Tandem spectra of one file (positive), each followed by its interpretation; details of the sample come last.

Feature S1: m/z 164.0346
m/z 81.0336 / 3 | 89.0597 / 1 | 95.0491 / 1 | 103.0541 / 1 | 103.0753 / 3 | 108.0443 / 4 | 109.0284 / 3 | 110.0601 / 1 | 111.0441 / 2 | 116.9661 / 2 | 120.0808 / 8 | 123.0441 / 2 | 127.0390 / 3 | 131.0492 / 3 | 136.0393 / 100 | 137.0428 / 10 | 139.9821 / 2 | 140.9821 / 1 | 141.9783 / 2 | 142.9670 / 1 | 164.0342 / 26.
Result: Composition C8H6NO3+; not identified further. Confidence 0.99. Observed at 0.7 min.
Peaks: 136.0393: C7H6NO2+ loss of CO | 164.0342: precursor
Candidates for C8H5NO3 [M+H]+, with the chance of each: 6-hydroxy-1,3-benzoxazole-2-carbaldehyde, O=Cc1nc2ccc(O)cc2o1 (24%) | 5-hydroxy-1,3-benzoxazole-2-carbaldehyde, O=Cc1nc2cc(O)ccc2o1 (12%) | not listed (64%)

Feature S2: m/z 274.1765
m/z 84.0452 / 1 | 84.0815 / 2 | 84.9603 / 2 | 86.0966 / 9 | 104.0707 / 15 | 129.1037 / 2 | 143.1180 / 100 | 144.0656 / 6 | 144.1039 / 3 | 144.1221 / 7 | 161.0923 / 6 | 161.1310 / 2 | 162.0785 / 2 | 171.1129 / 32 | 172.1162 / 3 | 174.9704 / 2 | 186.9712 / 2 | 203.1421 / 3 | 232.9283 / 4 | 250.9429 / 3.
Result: C12H24N3O4+; most likely C12H23N3O4 as [M+H]+. No structure assigned. Confidence 0.99. Observed at 0.7 min.
Peaks: 86.0966: C5H12N+ | 104.0707: C4H10NO2+ | 143.1180: C7H15N2O+ | 144.0656: C6H10NO3+ | 161.0923: C6H13N2O3+ | 171.1129: C8H15N2O2+

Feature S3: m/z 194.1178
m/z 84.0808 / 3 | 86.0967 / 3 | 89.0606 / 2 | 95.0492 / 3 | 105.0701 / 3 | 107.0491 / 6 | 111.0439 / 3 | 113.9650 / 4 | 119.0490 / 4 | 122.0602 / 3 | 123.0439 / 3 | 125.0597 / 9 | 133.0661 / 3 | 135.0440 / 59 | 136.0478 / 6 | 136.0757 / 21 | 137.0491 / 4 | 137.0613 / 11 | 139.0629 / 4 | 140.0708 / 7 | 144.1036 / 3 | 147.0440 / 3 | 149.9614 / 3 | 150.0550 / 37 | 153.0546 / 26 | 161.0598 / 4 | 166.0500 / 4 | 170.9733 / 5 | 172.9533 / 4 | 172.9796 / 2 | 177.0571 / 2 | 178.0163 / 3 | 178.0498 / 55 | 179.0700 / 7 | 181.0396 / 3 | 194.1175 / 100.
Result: Composition C11H16NO2+; not identified further. Confidence 0.98. Observed at 0.7 min.
Peaks: 84.0808: C5H10N+ | 86.0967: C5H12N+ | 95.0492: C6H7O+ loss of C5H9NO | 105.0701: C8H9+ loss of C3H7NO2 | 107.0491: C7H7O+ loss of C4H9NO | 111.0439: C6H7O2+ loss of C5H9N | 119.0490: C8H7O+ loss of C3H9NO | 122.0602: C7H8NO+ loss of C4H8O | 123.0439: C7H7O2+ loss of C4H9N | 125.0597: C7H9O2+ loss of C4H7N | 135.0440: C8H7O2+ loss of C3H9N | 136.0757: C8H10NO+ loss of C3H6O | 140.0708: C7H10NO2+ loss of C4H6 | 150.0550: C8H8NO2+ loss of C3H8 | 194.1175: precursor

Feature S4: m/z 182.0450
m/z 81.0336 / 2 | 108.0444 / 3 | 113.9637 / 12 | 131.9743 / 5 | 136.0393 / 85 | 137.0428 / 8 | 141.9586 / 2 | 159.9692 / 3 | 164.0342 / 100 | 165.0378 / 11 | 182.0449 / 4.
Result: Composition C8H8NO4+; not identified further. Confidence 1.00. Observed at 0.8 min.
Peaks: 136.0393: C7H6NO2+ loss of CH2O2 | 164.0342: C8H6NO3+ loss of H2O | 182.0449: precursor

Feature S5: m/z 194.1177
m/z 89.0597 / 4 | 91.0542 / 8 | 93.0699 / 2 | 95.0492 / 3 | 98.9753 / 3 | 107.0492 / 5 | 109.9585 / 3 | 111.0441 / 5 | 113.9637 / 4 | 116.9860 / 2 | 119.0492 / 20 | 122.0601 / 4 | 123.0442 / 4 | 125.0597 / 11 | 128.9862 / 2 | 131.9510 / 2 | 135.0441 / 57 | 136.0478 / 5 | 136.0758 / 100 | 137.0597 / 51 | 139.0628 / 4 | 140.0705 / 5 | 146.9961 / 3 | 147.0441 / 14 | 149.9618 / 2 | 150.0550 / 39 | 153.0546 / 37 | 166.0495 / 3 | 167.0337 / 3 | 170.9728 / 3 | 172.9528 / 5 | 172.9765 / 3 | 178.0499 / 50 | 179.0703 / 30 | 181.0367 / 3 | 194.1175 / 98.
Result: Composition C11H16NO2+; not identified further. Confidence 0.93. Observed at 0.6 min.
Peaks: 91.0542: C7H7+ | 107.0492: C7H7O+ loss of C4H9NO | 111.0441: C6H7O2+ loss of C5H9N | 119.0492: C8H7O+ loss of C3H9NO | 122.0601: C7H8NO+ loss of C4H8O | 125.0597: C7H9O2+ loss of C4H7N | 135.0441: C8H7O2+ loss of C3H9N | 136.0758: C8H10NO+ loss of C3H6O | 137.0597: C8H9O2+ loss of C3H7N | 140.0705: C7H10NO2+ loss of C4H6 | 150.0550: C8H8NO2+ loss of C3H8 | 194.1175: precursor

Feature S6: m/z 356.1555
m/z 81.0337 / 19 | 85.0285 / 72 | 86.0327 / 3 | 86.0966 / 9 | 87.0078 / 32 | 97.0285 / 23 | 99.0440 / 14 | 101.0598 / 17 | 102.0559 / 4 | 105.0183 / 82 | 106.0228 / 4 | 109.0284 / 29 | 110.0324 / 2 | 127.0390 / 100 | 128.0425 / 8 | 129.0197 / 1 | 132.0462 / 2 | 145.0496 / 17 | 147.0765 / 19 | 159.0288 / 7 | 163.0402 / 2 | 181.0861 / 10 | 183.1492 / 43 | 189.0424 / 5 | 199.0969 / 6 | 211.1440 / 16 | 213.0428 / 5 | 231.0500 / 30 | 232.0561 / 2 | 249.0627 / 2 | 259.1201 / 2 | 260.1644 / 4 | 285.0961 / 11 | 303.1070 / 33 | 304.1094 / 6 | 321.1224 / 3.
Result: C13H26NO10+; most likely C13H22O10 as [M+NH4]+. No structure assigned. Confidence 0.98. Observed at 0.9 min.
Peaks: 81.0337: C5H5O+ | 85.0285: C4H5O2+ | 87.0078: C3H3O3+ | 97.0285: C5H5O2+ | 99.0440: C5H7O2+ | 101.0598: C5H9O2+ | 105.0183: C3H5O4+ | 109.0284: C6H5O2+ | 127.0390: C6H7O3+ | 145.0496: C6H9O4+ | 159.0288: C6H7O5+ | 181.0861: C10H13O3+ | 199.0969: C10H15O4+ | 285.0961: C13H17O7+ loss of H9NO3 | 303.1070: C13H19O8+ loss of 2 H2O + NH3

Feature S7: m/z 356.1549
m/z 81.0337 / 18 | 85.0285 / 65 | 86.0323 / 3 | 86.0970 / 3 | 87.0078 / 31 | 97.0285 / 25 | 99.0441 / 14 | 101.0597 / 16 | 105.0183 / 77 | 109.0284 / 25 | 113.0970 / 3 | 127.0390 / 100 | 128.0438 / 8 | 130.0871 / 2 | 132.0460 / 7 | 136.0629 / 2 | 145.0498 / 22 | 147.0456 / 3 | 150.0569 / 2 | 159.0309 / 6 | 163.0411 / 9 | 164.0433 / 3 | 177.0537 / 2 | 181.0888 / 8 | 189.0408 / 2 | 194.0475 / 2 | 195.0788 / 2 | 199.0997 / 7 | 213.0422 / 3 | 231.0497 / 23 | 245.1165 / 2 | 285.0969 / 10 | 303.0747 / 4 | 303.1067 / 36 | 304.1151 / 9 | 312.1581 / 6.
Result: C13H26NO10+; most likely C13H22O10 as [M+NH4]+. No structure assigned. Confidence 0.99. Observed at 1.0 min.
Peaks: 81.0337: C5H5O+ | 85.0285: C4H5O2+ | 87.0078: C3H3O3+ | 97.0285: C5H5O2+ | 99.0441: C5H7O2+ | 101.0597: C5H9O2+ | 105.0183: C3H5O4+ | 109.0284: C6H5O2+ | 127.0390: C6H7O3+ | 145.0498: C6H9O4+ | 285.0969: C13H17O7+ loss of H9NO3 | 303.1067: C13H19O8+ loss of 2 H2O + NH3

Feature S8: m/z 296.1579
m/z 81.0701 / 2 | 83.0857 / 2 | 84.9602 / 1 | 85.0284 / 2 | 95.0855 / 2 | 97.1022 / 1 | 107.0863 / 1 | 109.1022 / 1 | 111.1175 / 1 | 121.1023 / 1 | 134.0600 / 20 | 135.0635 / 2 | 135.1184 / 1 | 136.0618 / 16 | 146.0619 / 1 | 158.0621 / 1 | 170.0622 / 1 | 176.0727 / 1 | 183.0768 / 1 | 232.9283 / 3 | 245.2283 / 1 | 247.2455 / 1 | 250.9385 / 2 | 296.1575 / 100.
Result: C12H23N3NaO4+; most likely C12H23N3O4 as [M+Na]+. No structure assigned. Another ion of the same compound would help confirm this. Confidence 0.91. Observed at 1.0 min.
Peaks: 81.0701: C6H9+ | 83.0857: C6H11+ | 85.0284: C4H5O2+ | 95.0855: C7H11+ | 97.1022: C7H13+ | 134.0600: C8H8NO+ | 183.0768: C8H11N2O3+ | 296.1575: precursor

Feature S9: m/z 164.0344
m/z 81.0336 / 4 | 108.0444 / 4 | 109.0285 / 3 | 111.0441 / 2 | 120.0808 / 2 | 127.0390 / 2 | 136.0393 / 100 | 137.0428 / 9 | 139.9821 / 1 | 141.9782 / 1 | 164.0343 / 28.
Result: Composition C8H6NO3+; not identified further. Confidence 0.99. Observed at 0.8 min.
Peaks: 136.0393: C7H6NO2+ loss of CO | 164.0343: precursor
Candidates for C8H5NO3 [M+H]+, with the chance of each: 6-hydroxy-1,3-benzoxazole-2-carbaldehyde, O=Cc1nc2ccc(O)cc2o1 (24%) | 5-hydroxy-1,3-benzoxazole-2-carbaldehyde, O=Cc1nc2cc(O)ccc2o1 (12%) | not listed (64%)

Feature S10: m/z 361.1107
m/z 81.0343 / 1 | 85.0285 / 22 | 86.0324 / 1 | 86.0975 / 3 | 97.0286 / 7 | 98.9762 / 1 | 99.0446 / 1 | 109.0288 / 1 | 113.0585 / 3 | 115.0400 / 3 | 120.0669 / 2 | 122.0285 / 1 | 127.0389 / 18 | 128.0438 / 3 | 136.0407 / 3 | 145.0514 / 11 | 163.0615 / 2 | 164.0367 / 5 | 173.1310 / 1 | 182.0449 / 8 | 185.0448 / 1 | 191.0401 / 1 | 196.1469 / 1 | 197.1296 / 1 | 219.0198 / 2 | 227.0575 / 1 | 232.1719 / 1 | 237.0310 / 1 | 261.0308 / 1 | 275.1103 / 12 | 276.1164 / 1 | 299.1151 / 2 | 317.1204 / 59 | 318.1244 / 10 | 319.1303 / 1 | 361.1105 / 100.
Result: C13H22NaO10+; most likely C13H22O10 as [M+Na]+. No structure assigned. Confidence 0.93. Observed at 1.0 min.
Peaks: 85.0285: C4H5O2+ | 97.0286: C5H5O2+ | 127.0389: C6H7O3+ | 275.1103: C10H20NaO7+ loss of C3H2O3 | 317.1204: C12H22NaO8+ loss of CO2 | 361.1105: precursor

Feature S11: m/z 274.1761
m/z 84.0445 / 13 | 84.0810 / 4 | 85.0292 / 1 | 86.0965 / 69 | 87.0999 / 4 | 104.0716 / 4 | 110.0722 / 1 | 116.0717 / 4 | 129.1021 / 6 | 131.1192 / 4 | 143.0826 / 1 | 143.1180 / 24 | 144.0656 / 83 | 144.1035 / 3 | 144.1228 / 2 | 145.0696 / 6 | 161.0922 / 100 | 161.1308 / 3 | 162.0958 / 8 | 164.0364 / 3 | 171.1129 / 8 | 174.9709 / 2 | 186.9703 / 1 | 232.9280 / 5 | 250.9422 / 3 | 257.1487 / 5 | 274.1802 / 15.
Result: C12H24N3O4+; most likely C12H23N3O4 as [M+H]+. No structure assigned. Class: Carboxylic acids and derivatives. Confidence 0.97. Observed at 0.8 min.
Peaks: 84.0445: C4H6NO+ | 84.0810: C5H10N+ | 86.0965: C5H12N+ | 129.1021: C6H13N2O+ | 143.1180: C7H15N2O+ | 144.0656: C6H10NO3+ | 161.0922: C6H13N2O3+ | 171.1129: C8H15N2O2+ | 257.1487: C12H21N2O4+ loss of NH3
Candidates for C12H23N3O4 [M+H]+, with the chance of each: COC(=O)C(CCC(N)=O)NC(=O)C(N)CC(C)C (in silico) (13%) | CCC(C)C(N)C(=O)NC(CCC(N)=O)C(=O)OC (in silico) (5%) | not listed (82%)

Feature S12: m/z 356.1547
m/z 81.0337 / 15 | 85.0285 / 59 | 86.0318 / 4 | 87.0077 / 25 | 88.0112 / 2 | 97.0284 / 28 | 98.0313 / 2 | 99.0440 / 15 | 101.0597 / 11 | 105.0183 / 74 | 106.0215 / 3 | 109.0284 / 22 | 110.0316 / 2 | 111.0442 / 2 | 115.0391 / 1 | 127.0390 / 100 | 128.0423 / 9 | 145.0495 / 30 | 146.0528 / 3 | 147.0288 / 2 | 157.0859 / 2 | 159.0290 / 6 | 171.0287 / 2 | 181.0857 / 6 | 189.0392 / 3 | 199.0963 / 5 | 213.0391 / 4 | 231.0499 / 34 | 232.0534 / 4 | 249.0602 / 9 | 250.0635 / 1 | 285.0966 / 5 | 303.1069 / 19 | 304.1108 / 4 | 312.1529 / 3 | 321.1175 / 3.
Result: C13H26NO10+; most likely C13H22O10 as [M+NH4]+. No structure assigned. Confidence 0.99. Observed at 0.7 min.
Peaks: 81.0337: C5H5O+ | 85.0285: C4H5O2+ | 87.0077: C3H3O3+ | 97.0284: C5H5O2+ | 99.0440: C5H7O2+ | 101.0597: C5H9O2+ | 105.0183: C3H5O4+ | 109.0284: C6H5O2+ | 127.0390: C6H7O3+ | 145.0495: C6H9O4+ | 159.0290: C6H7O5+ | 181.0857: C10H13O3+ | 199.0963: C10H15O4+ | 285.0966: C13H17O7+ loss of H9NO3 | 303.1069: C13H19O8+ loss of 2 H2O + NH3

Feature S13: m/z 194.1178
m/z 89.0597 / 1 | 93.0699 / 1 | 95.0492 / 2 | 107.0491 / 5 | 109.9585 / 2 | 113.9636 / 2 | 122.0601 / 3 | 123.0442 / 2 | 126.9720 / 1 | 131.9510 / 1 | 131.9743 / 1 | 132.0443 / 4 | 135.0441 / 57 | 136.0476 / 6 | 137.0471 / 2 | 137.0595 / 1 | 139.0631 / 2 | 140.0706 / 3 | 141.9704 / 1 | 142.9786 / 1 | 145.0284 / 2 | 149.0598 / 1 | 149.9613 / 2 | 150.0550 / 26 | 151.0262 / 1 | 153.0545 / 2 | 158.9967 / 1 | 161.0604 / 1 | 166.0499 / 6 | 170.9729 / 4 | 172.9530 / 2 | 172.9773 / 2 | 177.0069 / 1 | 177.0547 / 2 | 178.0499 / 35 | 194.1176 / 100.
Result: Composition C11H16NO2+; not identified further. Confidence 0.98. Observed at 0.9 min.
Peaks: 107.0491: C7H7O+ loss of C4H9NO | 122.0601: C7H8NO+ loss of C4H8O | 132.0443: C8H6NO+ loss of C3H10O | 135.0441: C8H7O2+ loss of C3H9N | 140.0706: C7H10NO2+ loss of C4H6 | 150.0550: C8H8NO2+ loss of C3H8 | 194.1176: precursor

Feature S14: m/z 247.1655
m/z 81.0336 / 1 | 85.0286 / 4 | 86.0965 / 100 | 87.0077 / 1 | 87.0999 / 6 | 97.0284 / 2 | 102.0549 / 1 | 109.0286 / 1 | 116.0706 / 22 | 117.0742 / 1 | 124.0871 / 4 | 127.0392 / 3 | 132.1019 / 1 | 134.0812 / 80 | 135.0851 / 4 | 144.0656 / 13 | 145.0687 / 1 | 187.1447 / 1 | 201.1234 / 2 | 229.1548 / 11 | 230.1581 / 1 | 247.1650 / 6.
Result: C11H23N2O4+; most likely C11H22N2O4 as [M+H]+. No structure assigned. Class: Carboxylic acids and derivatives. Confidence 0.98. Observed at 0.9 min.
Peaks: 86.0965: C5H12N+ | 116.0706: C5H10NO2+ | 134.0812: C5H12NO3+ | 144.0656: C6H10NO3+ | 229.1548: C11H21N2O3+ loss of H2O | 247.1650: precursor
Candidates for C11H22N2O4 [M+H]+, with the chance of each: CCC(C)C(N)C(=O)NC(C(=O)OC)C(C)O (in silico) (10%) | not listed (90%)

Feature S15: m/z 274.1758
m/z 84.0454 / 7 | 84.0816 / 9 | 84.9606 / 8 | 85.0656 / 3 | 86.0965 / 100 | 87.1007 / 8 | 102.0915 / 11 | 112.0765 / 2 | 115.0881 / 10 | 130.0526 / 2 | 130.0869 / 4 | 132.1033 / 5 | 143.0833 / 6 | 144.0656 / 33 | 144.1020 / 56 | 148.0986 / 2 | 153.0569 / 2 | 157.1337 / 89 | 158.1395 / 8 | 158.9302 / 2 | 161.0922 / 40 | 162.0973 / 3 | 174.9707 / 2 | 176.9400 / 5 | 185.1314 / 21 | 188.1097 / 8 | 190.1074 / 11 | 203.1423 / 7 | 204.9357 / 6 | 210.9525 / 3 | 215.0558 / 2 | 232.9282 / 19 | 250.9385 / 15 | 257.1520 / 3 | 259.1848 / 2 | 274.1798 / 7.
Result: C12H24N3O4+; most likely C12H23N3O4 as [M+H]+. No structure assigned. Class: Polypeptides. Confidence 0.94. Observed at 1.0 min.
Peaks: 84.0454: C4H6NO+ | 84.0816: C5H10N+ | 86.0965: C5H12N+ | 102.0915: C5H12NO+ | 144.0656: C6H10NO3+ | 144.1020: C7H14NO2+ | 157.1337: C8H17N2O+ | 161.0922: C6H13N2O3+ | 190.1074: C8H16NO4+ loss of C4H8N2
Candidates for C12H23N3O4 [M+H]+, with the chance of each: Leu-Ala-Ala, CC(C)CC(N)C(=O)NC(C)C(=O)NC(C)C(=O)O (27%) | Ile-Ala-Ala, CCC(C)C(N)C(=O)NC(C)C(=O)NC(C)C(=O)O (11%) | Ala-Ile-Ala, CCC(C)C(NC(=O)C(C)N)C(=O)NC(C)C(=O)O (6%) | Ala-Leu-Ala, CC(C)CC(NC(=O)C(C)N)C(=O)NC(C)C(=O)O (4%) | not listed (52%)

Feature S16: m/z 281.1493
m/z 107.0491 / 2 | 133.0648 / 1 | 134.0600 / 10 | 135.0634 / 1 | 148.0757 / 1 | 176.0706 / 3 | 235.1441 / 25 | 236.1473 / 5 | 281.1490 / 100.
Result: Tentative composition C14H21N2O4+. Class: Carboxylic acids and derivatives. Confidence 0.90. Observed at 0.6 min.
Peaks: 107.0491: C7H7O+ | 133.0648: C9H9O+ | 134.0600: C8H8NO+ | 148.0757: C9H10NO+ | 176.0706: C10H10NO2+ | 235.1441: C13H19N2O2+ loss of CH2O2 | 281.1490: precursor

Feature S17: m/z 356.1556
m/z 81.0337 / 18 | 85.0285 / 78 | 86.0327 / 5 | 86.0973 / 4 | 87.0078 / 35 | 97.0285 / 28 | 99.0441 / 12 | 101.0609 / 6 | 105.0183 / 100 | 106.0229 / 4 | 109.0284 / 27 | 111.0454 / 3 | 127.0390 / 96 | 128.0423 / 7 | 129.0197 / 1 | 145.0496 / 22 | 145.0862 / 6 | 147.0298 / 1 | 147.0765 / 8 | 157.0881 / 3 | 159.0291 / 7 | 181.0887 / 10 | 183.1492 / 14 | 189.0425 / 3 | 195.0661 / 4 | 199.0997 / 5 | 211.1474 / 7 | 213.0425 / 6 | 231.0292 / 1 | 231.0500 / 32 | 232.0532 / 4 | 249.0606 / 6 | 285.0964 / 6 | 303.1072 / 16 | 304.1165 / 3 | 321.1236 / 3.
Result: C13H26NO10+; most likely C13H22O10 as [M+NH4]+. No structure assigned. Confidence 0.99. Observed at 0.8 min.
Peaks: 81.0337: C5H5O+ | 85.0285: C4H5O2+ | 87.0078: C3H3O3+ | 97.0285: C5H5O2+ | 99.0441: C5H7O2+ | 105.0183: C3H5O4+ | 109.0284: C6H5O2+ | 127.0390: C6H7O3+ | 145.0496: C6H9O4+ | 145.0862: C7H13O3+ | 159.0291: C6H7O5+ | 285.0964: C13H17O7+ loss of H9NO3 | 303.1072: C13H19O8+ loss of 2 H2O + NH3

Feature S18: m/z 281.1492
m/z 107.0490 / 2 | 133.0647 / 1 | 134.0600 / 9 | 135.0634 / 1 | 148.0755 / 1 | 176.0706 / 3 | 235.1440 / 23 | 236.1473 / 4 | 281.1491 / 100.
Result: Tentative composition C14H21N2O4+. Confidence 0.90. Observed at 0.7 min.
Peaks: 107.0490: C7H7O+ | 133.0647: C9H9O+ | 134.0600: C8H8NO+ | 148.0755: C9H10NO+ | 176.0706: C10H10NO2+ | 235.1440: C13H19N2O2+ loss of CH2O2 | 281.1491: precursor
Candidates for C14H20N2O4 [M+H]+, with the chance of each: CCC(C)C(N=Cc1c(CO)cnc(C)c1O)C(=O)O (17%) | Val-Tyr, CC(C)C(N)C(=O)NC(Cc1ccc(O)cc1)C(=O)O (3%) | not listed (80%)

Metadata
Source: Zea mays with Bacillus subtilis
Instrument: Q-Exactive
Preparation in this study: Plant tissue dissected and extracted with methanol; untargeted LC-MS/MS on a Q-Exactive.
Material: corn plant tissue
Extract: methanol
Treatment: Bacillus subtilis inoculation
Dataset: Corn-Bacillus Interaction V
Keywords: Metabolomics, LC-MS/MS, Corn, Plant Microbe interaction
